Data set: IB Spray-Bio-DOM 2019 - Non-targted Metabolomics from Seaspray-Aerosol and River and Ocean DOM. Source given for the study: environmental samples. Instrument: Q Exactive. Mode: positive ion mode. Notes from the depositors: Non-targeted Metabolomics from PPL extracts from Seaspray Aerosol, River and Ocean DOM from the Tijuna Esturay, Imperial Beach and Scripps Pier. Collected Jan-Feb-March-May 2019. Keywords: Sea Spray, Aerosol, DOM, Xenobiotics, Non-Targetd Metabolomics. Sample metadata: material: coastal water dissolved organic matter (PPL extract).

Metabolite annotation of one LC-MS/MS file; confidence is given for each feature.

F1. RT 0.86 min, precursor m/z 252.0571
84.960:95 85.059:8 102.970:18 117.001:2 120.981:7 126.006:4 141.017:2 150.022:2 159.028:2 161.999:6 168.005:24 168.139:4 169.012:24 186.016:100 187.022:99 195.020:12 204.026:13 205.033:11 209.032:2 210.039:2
Unknown.

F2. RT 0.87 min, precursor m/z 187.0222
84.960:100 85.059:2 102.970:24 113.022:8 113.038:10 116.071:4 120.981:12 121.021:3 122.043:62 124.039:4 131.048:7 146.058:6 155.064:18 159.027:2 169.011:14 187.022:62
Unknown.

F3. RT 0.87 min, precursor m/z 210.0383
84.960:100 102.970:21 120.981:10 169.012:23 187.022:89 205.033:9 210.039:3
No confident match or formula.

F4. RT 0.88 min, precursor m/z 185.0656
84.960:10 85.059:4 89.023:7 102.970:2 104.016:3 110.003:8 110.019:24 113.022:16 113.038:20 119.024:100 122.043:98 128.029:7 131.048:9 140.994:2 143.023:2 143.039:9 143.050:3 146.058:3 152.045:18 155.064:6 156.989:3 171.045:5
Unassigned.

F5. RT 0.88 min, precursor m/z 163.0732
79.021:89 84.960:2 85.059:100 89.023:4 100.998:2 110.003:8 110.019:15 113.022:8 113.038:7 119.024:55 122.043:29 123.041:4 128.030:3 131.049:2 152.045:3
Not annotated.
